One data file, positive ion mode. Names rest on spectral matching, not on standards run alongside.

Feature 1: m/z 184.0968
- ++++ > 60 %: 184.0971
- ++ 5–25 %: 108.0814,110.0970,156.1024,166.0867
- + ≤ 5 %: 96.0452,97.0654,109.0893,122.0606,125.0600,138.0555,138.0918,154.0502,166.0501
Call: Composition C9H14NO3+; not identified further. Retention 99 s.
Peak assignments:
m/z 184.0971 C9H14NO3+ precursor
m/z 166.0867 C9H12NO2+
m/z 156.1024 C8H14NO2+
m/z 154.0502 C7H8NO3+
m/z 138.0918 C8H12NO+
m/z 138.0555 C7H8NO2+
m/z 125.0600 C7H9O2+
m/z 122.0606 C7H8NO+
m/z 110.0970 C7H12N+
m/z 108.0814 C7H10N+
m/z 97.0654 C6H9O+
m/z 96.0452 C5H6NO+

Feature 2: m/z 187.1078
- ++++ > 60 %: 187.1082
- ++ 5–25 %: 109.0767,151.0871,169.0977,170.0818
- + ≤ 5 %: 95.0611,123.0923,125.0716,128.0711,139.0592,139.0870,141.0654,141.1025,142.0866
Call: C8H15N2O3+; most likely C8H14N2O3 as [M+H]+. No structure assigned. Likely class: Azoles. Retention 96 s.
Peak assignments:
m/z 187.1082 C8H15N2O3+ precursor
m/z 170.0818 C8H12NO3+
m/z 169.0977 C8H13N2O2+
m/z 151.0871 C8H11N2O+
m/z 142.0866 C7H12NO2+
m/z 141.1025 C7H13N2O+
m/z 139.0870 C7H11N2O+
m/z 128.0711 C6H10NO2+
m/z 125.0716 C6H9N2O+
m/z 123.0923 C7H11N2+
m/z 109.0767 C6H9N2+
m/z 95.0611 C5H7N2+

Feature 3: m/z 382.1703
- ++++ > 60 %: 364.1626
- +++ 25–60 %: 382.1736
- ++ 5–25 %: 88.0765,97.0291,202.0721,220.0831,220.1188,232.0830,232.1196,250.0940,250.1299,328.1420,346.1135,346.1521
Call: C15H28NO10+; most likely C15H27NO10 as [M+H]+. No structure assigned. Retention 94 s.
Peak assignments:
m/z 382.1736 C15H28NO10+ precursor
m/z 364.1626 C15H26NO9+
m/z 346.1521 C15H24NO8+
m/z 250.1299 C10H20NO6+
m/z 250.0940 C9H16NO7+
m/z 232.1196 C10H18NO5+
m/z 232.0830 C9H14NO6+
m/z 220.1188 C9H18NO5+
m/z 220.0831 C8H14NO6+
m/z 202.0721 C8H12NO5+
m/z 97.0291 C5H5O2+
m/z 88.0765 C4H10NO+

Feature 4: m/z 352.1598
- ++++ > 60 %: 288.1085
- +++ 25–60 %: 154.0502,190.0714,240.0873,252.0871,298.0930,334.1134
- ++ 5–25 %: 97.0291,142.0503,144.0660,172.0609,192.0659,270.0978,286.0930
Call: Composition C14H26NO9+; not identified further. Another ion of the same compound would help confirm this. Retention 95 s.
Peak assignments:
m/z 288.1085 C12H18NO7+
m/z 286.0930 C12H16NO7+
m/z 270.0978 C12H16NO6+
m/z 252.0871 C12H14NO5+
m/z 240.0873 C11H14NO5+
m/z 192.0659 C10H10NO3+
m/z 190.0714 C7H12NO5+
m/z 172.0609 C7H10NO4+
m/z 154.0502 C7H8NO3+
m/z 144.0660 C6H10NO3+
m/z 142.0503 C6H8NO3+
m/z 97.0291 C5H5O2+

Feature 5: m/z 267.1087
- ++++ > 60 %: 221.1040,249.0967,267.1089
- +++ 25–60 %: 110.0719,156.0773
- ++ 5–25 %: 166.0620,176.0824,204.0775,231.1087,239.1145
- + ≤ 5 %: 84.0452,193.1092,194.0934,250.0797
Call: Composition C11H15N4O4+; not identified further. Likely class: Carboxylic acids and derivatives. Retention 98 s.
Peak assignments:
m/z 267.1089 C11H15N4O4+ precursor
m/z 239.1145 C10H15N4O3+
m/z 221.1040 C10H13N4O2+
m/z 204.0775 C10H10N3O2+
m/z 176.0824 C9H10N3O+
m/z 166.0620 C7H8N3O2+
m/z 156.0773 C6H10N3O2+
m/z 110.0719 C5H8N3+
m/z 84.0452 C4H6NO+
Candidates, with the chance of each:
O=C1CCC(C(=O)NC(Cc2cnc[nH]2)C(=O)O)N1 as [M+H]+ 0.06
Glutamylhistidine, NC(CCC(=O)O)C(=O)NC(Cc1c[nH]cn1)C(=O)O as [M+H-H2O]+ 0.06
other 0.88

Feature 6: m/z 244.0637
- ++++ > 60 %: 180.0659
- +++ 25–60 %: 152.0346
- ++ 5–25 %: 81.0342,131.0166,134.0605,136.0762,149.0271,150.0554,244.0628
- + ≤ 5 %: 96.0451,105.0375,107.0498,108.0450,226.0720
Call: Composition C10H14NO4S+; not identified further. Retention 92 s.
Peak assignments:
m/z 244.0628 C10H14NO4S+ precursor
m/z 180.0659 C9H10NO3+
m/z 152.0346 C7H6NO3+
m/z 150.0554 C8H8NO2+
m/z 149.0271 C5H9O3S+
m/z 136.0762 C8H10NO+
m/z 134.0605 C8H8NO+
m/z 131.0166 C5H7O2S+
m/z 107.0498 C7H7O+
m/z 105.0375 C4H9OS+
m/z 96.0451 C5H6NO+
m/z 81.0342 C5H5O+

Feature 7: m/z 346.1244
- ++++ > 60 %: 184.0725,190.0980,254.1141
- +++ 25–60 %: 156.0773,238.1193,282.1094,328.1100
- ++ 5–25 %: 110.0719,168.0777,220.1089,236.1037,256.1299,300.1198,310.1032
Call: Best formula C13H19N3O8 as [M+H]+; not identified further. Retention 91 s.
Peak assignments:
m/z 300.1198 C12H18N3O6+
m/z 282.1094 C12H16N3O5+
m/z 256.1299 C11H18N3O4+
m/z 254.1141 C11H16N3O4+
m/z 238.1193 C11H16N3O3+
m/z 236.1037 C11H14N3O3+
m/z 220.1089 C11H14N3O2+
m/z 190.0980 C10H12N3O+
m/z 184.0725 C7H10N3O3+
m/z 168.0777 C7H10N3O2+
m/z 156.0773 C6H10N3O2+
m/z 110.0719 C5H8N3+

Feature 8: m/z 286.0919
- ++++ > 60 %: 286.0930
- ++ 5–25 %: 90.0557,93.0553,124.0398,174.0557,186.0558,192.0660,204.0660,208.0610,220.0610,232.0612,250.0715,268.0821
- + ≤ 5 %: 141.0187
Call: Composition C12H16NO7+; not identified further. Retention 92 s.
Peak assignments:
m/z 286.0930 C12H16NO7+ precursor
m/z 268.0821 C12H14NO6+
m/z 250.0715 C12H12NO5+
m/z 232.0612 C12H10NO4+
m/z 220.0610 C11H10NO4+
m/z 208.0610 C10H10NO4+
m/z 204.0660 C11H10NO3+
m/z 192.0660 C10H10NO3+
m/z 186.0558 C11H8NO2+
m/z 174.0557 C10H8NO2+
m/z 141.0187 C6H5O4+
m/z 124.0398 C6H6NO2+
m/z 93.0553 C3H9O3+
m/z 90.0557 C3H8NO2+

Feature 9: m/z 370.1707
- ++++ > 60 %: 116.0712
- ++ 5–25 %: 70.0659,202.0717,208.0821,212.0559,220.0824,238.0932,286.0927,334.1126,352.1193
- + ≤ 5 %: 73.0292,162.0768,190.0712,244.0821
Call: Composition C14H28NO10+; not identified further. Retention 95 s.
Peak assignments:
m/z 286.0927 C12H16NO7+
m/z 238.0932 C8H16NO7+
m/z 220.0824 C8H14NO6+
m/z 208.0821 C7H14NO6+
m/z 202.0717 C8H12NO5+
m/z 162.0768 C6H12NO4+
m/z 116.0712 C5H10NO2+
m/z 70.0659 C4H8N+

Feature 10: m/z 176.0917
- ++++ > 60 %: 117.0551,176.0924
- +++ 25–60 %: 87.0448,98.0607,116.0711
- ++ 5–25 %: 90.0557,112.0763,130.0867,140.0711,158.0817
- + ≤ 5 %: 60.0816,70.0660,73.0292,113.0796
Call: Composition C7H14NO4+; not identified further. Likely class: Carboxylic acids and derivatives. Retention 98 s.
Peak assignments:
m/z 176.0924 C7H14NO4+ precursor
m/z 158.0817 C7H12NO3+
m/z 140.0711 C7H10NO2+
m/z 130.0867 C6H12NO2+
m/z 117.0551 C5H9O3+
m/z 116.0711 C5H10NO2+
m/z 112.0763 C6H10NO+
m/z 98.0607 C5H8NO+
m/z 90.0557 C3H8NO2+
m/z 87.0448 C4H7O2+
m/z 70.0660 C4H8N+

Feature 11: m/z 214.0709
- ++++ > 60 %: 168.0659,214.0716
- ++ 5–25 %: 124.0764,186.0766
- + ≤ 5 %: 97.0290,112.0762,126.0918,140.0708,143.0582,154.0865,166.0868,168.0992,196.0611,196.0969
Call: Composition C9H12NO5+; not identified further. Retention 97 s.
Peak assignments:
m/z 214.0716 C9H12NO5+ precursor
m/z 196.0611 C9H10NO4+
m/z 186.0766 C8H12NO4+
m/z 168.0659 C8H10NO3+
m/z 124.0764 C7H10NO+
m/z 112.0762 C6H10NO+

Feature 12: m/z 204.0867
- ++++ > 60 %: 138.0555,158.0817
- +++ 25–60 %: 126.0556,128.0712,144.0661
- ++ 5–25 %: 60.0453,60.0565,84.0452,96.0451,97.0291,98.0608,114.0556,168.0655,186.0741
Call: Composition C8H14NO5+; not identified further. Retention 93 s.
Peak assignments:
m/z 168.0655 C8H10NO3+
m/z 158.0817 C7H12NO3+
m/z 144.0661 C6H10NO3+
m/z 138.0555 C7H8NO2+
m/z 128.0712 C6H10NO2+
m/z 126.0556 C6H8NO2+
m/z 114.0556 C5H8NO2+
m/z 98.0608 C5H8NO+
m/z 97.0291 C5H5O2+
m/z 96.0451 C5H6NO+
m/z 84.0452 C4H6NO+
m/z 60.0453 C2H6NO+

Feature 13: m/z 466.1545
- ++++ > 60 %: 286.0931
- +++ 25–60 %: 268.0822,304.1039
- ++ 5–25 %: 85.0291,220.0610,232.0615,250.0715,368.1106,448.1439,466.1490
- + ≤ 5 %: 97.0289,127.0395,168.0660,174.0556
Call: Composition C18H28NO13+; not identified further. Likely class: Organooxygen compounds. Retention 91 s.
Peak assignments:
m/z 304.1039 C12H18NO8+
m/z 286.0931 C12H16NO7+
m/z 268.0822 C12H14NO6+
m/z 250.0715 C12H12NO5+
m/z 232.0615 C12H10NO4+
m/z 220.0610 C11H10NO4+
m/z 174.0556 C10H8NO2+
m/z 168.0660 C8H10NO3+
m/z 97.0289 C5H5O2+
m/z 85.0291 C4H5O2+

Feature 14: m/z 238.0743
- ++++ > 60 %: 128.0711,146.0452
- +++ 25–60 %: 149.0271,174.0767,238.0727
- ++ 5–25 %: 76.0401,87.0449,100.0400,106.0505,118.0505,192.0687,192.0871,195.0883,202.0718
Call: Composition C8H16NO5S+; not identified further. Likely class: Carboxylic acids and derivatives. Retention 95 s.
Peak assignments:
m/z 238.0727 C8H16NO5S+ precursor
m/z 202.0718 C8H12NO5+
m/z 192.0871 C7H14NO5+
m/z 174.0767 C7H12NO4+
m/z 149.0271 C5H9O3S+
m/z 146.0452 C5H8NO4+
m/z 128.0711 C6H10NO2+
m/z 118.0505 C4H8NO3+
m/z 106.0505 C3H8NO3+
m/z 100.0400 C4H6NO2+
m/z 87.0449 C4H7O2+
m/z 76.0401 C2H6NO2+

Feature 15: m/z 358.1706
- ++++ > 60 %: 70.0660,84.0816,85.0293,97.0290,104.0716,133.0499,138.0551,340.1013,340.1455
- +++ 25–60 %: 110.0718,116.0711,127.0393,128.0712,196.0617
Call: Tentative composition C13H28NO10+. Retention 95 s.
Peak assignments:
m/z 196.0617 C9H10NO4+
m/z 133.0499 C5H9O4+
m/z 127.0393 C6H7O3+
m/z 97.0290 C5H5O2+
m/z 85.0293 C4H5O2+

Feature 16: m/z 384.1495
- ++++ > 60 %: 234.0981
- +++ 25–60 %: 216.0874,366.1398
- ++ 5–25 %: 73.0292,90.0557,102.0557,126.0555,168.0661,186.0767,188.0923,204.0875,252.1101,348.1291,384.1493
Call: Composition C14H26NO11+; not identified further. Another ion of the same compound would help confirm this. Retention 92 s.
Peak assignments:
m/z 384.1493 C14H26NO11+ precursor
m/z 234.0981 C9H16NO6+
m/z 216.0874 C9H14NO5+
m/z 204.0875 C8H14NO5+
m/z 188.0923 C8H14NO4+
m/z 186.0767 C8H12NO4+
m/z 168.0661 C8H10NO3+
m/z 126.0555 C6H8NO2+
m/z 102.0557 C4H8NO2+
m/z 90.0557 C3H8NO2+
m/z 73.0292 C3H5O2+

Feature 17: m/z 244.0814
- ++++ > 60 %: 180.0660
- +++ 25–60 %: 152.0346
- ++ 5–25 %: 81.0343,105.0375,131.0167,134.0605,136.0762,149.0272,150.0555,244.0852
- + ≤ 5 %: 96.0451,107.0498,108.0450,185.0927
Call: C10H14NO6+; most likely C10H13NO6 as [M+H]+. No structure assigned. Likely class: Carboxylic acids and derivatives. Retention 93 s.
Peak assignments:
m/z 244.0852 C10H14NO6+ precursor
m/z 180.0660 C9H10NO3+
m/z 152.0346 C7H6NO3+
m/z 150.0555 C8H8NO2+
m/z 136.0762 C8H10NO+
m/z 134.0605 C8H8NO+
m/z 108.0450 C6H6NO+
m/z 96.0451 C5H6NO+
m/z 81.0343 C5H5O+

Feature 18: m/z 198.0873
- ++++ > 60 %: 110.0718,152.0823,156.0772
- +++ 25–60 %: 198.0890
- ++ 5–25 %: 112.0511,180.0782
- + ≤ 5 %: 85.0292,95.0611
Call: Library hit: N-Acetylhistidine; C8H11N3O3; [M+H]+; CC(=O)NC(Cc1cnc[nH]1)C(=O)O. Class: Carboxylic acids and derivatives. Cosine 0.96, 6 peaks. Retention 98 s.
Peak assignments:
m/z 198.0890 C8H12N3O3+ precursor
m/z 180.0782 C8H10N3O2+
m/z 156.0772 C6H10N3O2+
m/z 152.0823 C7H10N3O+
m/z 110.0718 C5H8N3+ histidine immonium
m/z 95.0611 C5H7N2+

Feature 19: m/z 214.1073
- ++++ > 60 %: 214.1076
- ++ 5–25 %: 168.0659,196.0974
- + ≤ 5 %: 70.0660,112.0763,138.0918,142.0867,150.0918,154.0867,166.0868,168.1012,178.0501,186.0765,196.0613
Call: Composition C10H16NO4+; not identified further. Retention 99 s.
Peak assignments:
m/z 214.1076 C10H16NO4+ precursor
m/z 196.0974 C10H14NO3+
m/z 186.0765 C8H12NO4+
m/z 168.0659 C8H10NO3+
m/z 166.0868 C9H12NO2+
m/z 154.0867 C8H12NO2+
m/z 150.0918 C9H12NO+
m/z 142.0867 C7H12NO2+
m/z 138.0918 C8H12NO+
m/z 112.0763 C6H10NO+
m/z 70.0660 C4H8N+

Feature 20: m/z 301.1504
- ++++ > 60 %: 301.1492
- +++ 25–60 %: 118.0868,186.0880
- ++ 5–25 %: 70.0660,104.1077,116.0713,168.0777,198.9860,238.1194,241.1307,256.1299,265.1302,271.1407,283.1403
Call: Not annotated. Retention 92 s.

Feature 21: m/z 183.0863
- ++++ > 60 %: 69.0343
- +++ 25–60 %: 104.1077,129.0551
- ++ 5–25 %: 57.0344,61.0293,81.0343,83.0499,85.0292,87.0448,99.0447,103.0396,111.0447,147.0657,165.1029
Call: C6H14O6, [M+H]+: Mannitol or an isomer (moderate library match). OCC(O)C(O)C(O)C(O)CO. (Organic oxygen compounds > Organooxygen compounds). Retention 91 s.
Peak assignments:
m/z 147.0657 C6H11O4+
m/z 129.0551 C6H9O3+
m/z 111.0447 C6H7O2+
m/z 103.0396 C4H7O3+
m/z 99.0447 C5H7O2+
m/z 87.0448 C4H7O2+
m/z 85.0292 C4H5O2+
m/z 83.0499 C5H7O+
m/z 81.0343 C5H5O+
m/z 69.0343 C4H5O+
m/z 61.0293 C2H5O2+
m/z 57.0344 C3H5O+

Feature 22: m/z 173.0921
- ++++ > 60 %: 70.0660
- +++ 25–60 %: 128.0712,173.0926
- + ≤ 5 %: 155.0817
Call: Composition C7H13N2O3+; not identified further. Likely class: Carboxylic acids and derivatives. Retention 99 s.
Peak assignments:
m/z 173.0926 C7H13N2O3+ precursor
m/z 128.0712 C6H10NO2+
m/z 70.0660 C4H8N+

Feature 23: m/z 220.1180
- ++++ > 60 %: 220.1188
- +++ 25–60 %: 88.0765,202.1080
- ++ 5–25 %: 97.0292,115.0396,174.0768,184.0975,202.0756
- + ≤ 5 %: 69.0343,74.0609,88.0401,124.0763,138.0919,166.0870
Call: Composition C9H18NO5+; not identified further. Retention 93 s.
Peak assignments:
m/z 220.1188 C9H18NO5+ precursor
m/z 202.1080 C9H16NO4+
m/z 184.0975 C9H14NO3+
m/z 174.0768 C7H12NO4+
m/z 166.0870 C9H12NO2+
m/z 138.0919 C8H12NO+
m/z 124.0763 C7H10NO+
m/z 115.0396 C5H7O3+
m/z 97.0292 C5H5O2+
m/z 88.0765 C4H10NO+
m/z 88.0401 C3H6NO2+
m/z 74.0609 C3H8NO+

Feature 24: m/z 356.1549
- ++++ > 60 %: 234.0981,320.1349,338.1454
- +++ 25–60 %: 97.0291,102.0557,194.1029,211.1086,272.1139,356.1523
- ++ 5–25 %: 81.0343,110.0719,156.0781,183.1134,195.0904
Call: Tentative composition C13H26NO10+. Retention 93 s.
Peak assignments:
m/z 338.1454 C13H24NO9+
m/z 320.1349 C13H22NO8+
m/z 272.1139 C12H18NO6+
m/z 234.0981 C9H16NO6+
m/z 195.0904 C10H13NO3+•
m/z 194.1029 C7H16NO5+
m/z 102.0557 C4H8NO2+
m/z 97.0291 C5H5O2+
m/z 81.0343 C5H5O+

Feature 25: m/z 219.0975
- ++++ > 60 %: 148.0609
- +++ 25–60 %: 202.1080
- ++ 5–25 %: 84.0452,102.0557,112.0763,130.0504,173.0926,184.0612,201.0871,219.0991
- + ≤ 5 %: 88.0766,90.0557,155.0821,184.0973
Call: C8H15N2O5+; most likely C8H14N2O5 as [M+H]+. No structure assigned. Retention 97 s.
Peak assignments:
m/z 219.0991 C8H15N2O5+ precursor
m/z 201.0871 C8H13N2O4+
m/z 184.0612 C8H10NO4+
m/z 173.0926 C7H13N2O3+
m/z 148.0609 C5H10NO4+
m/z 130.0504 C5H8NO3+
m/z 112.0763 C6H10NO+
m/z 102.0557 C4H8NO2+
m/z 84.0452 C4H6NO+
Candidates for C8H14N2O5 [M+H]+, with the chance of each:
Alanine glutamate, CC(N)C(=O)NC(CCC(=O)O)C(=O)O 0.11
other 0.89

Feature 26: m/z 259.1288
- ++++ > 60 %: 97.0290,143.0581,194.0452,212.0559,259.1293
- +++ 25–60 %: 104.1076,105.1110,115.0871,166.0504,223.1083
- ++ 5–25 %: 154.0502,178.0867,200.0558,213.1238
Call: Composition C11H19N2O5+; not identified further. Retention 92 s.
Peak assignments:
m/z 259.1293 C11H19N2O5+ precursor
m/z 223.1083 C11H15N2O3+
m/z 213.1238 C10H17N2O3+
m/z 200.0558 C8H10NO5+
m/z 178.0867 C10H12NO2+
m/z 166.0504 C8H8NO3+
m/z 154.0502 C7H8NO3+
m/z 115.0871 C5H11N2O+
m/z 104.1076 C5H14NO+
m/z 97.0290 C5H5O2+

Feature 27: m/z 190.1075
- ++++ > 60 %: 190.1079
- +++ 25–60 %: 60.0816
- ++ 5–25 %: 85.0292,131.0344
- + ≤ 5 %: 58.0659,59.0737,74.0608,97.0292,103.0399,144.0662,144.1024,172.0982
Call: Composition C8H16NO4+; not identified further. Retention 96 s.
Peak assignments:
m/z 190.1079 C8H16NO4+ precursor
m/z 172.0982 C8H14NO3+
m/z 144.1024 C7H14NO2+
m/z 144.0662 C6H10NO3+
m/z 131.0344 C5H7O4+
m/z 85.0292 C4H5O2+
m/z 74.0608 C3H8NO+
m/z 60.0816 C3H10N+

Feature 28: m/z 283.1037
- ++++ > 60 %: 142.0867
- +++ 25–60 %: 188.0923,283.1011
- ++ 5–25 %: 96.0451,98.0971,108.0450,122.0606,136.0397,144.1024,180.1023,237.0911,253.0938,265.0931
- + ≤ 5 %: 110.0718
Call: Composition C11H15N4O5+; not identified further. Retention 97 s.
Peak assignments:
m/z 253.0938 C10H13N4O4+
m/z 188.0923 C8H14NO4+
m/z 180.1023 C10H14NO2+
m/z 142.0867 C7H12NO2+
m/z 136.0397 C7H6NO2+
m/z 122.0606 C7H8NO+
m/z 110.0718 C5H8N3+
m/z 108.0450 C6H6NO+
m/z 98.0971 C6H12N+
m/z 96.0451 C5H6NO+

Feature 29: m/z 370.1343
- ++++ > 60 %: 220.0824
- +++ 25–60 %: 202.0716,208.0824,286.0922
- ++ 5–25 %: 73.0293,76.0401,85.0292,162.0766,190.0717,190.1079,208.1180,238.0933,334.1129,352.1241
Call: C13H24NO11+; most likely C13H23NO11 as [M+H]+. No structure assigned. Retention 92 s.
Peak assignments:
m/z 238.0933 C8H16NO7+
m/z 220.0824 C8H14NO6+
m/z 208.1180 C8H18NO5+
m/z 208.0824 C7H14NO6+
m/z 202.0716 C8H12NO5+
m/z 190.1079 C8H16NO4+
m/z 190.0717 C7H12NO5+
m/z 162.0766 C6H12NO4+
m/z 85.0292 C4H5O2+
m/z 76.0401 C2H6NO2+
m/z 73.0293 C3H5O2+

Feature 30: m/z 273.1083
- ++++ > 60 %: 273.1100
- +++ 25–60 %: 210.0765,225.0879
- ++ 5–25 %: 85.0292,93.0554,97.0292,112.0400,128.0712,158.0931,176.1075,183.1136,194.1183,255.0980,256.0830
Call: C11H17N2O6+; most likely C11H16N2O6 as [M+H]+. No structure assigned. Retention 97 s.
Peak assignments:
m/z 273.1100 C11H17N2O6+ precursor
m/z 256.0830 C11H14NO6+
m/z 255.0980 C11H15N2O5+
m/z 225.0879 C10H13N2O4+
m/z 210.0765 C10H12NO4+
m/z 183.1136 C9H15N2O2+
m/z 128.0712 C6H10NO2+
m/z 112.0400 C5H6NO2+
m/z 97.0292 C5H5O2+
m/z 93.0554 C3H9O3+
m/z 85.0292 C4H5O2+
Candidates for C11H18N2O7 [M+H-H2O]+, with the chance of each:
Chrysopine, NC(=O)CCC1NCC2(OCC(O)C(O)C2O)OC1=O 0.15
other 0.85

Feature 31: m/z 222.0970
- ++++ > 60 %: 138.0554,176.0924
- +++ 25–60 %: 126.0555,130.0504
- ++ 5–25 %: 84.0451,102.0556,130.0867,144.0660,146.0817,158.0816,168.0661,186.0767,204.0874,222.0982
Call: C8H16NO6+; most likely C8H15NO6 as [M+H]+. No structure assigned. Retention 95 s.
Peak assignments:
m/z 222.0982 C8H16NO6+ precursor
m/z 204.0874 C8H14NO5+
m/z 186.0767 C8H12NO4+
m/z 176.0924 C7H14NO4+
m/z 168.0661 C8H10NO3+
m/z 158.0816 C7H12NO3+
m/z 146.0817 C6H12NO3+
m/z 144.0660 C6H10NO3+
m/z 138.0554 C7H8NO2+
m/z 130.0867 C6H12NO2+
m/z 130.0504 C5H8NO3+
m/z 126.0555 C6H8NO2+
m/z 102.0556 C4H8NO2+
m/z 84.0451 C4H6NO+

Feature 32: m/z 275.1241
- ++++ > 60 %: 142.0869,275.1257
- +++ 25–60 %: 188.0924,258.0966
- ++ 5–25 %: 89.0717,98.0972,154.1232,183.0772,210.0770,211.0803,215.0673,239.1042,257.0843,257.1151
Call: Composition C11H19N2O6+; not identified further. Retention 94 s.
Peak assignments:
m/z 275.1257 C11H19N2O6+ precursor
m/z 257.1151 C11H17N2O5+
m/z 239.1042 C11H15N2O4+
m/z 215.0673 C8H11N2O5+
m/z 210.0770 C10H12NO4+
m/z 188.0924 C8H14NO4+
m/z 183.0772 C8H11N2O3+
m/z 154.1232 C9H16NO+
m/z 142.0869 C7H12NO2+
m/z 98.0972 C6H12N+
m/z 89.0717 C3H9N2O+

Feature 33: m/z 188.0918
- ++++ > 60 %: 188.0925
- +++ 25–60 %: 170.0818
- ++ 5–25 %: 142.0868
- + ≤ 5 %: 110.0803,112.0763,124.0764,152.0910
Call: Composition C8H14NO4+; not identified further. Retention 97 s.
Peak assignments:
m/z 188.0925 C8H14NO4+ precursor
m/z 170.0818 C8H12NO3+
m/z 142.0868 C7H12NO2+
m/z 112.0763 C6H10NO+

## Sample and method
Source given for the study: cereal vinegar sediment (food)
Instrument: Q Exactive HF-X
Extract: 80% methanol
Method: positive mode, HSS T3, Q Exactive HF-X
Material: cereal vinegar sediment
Project: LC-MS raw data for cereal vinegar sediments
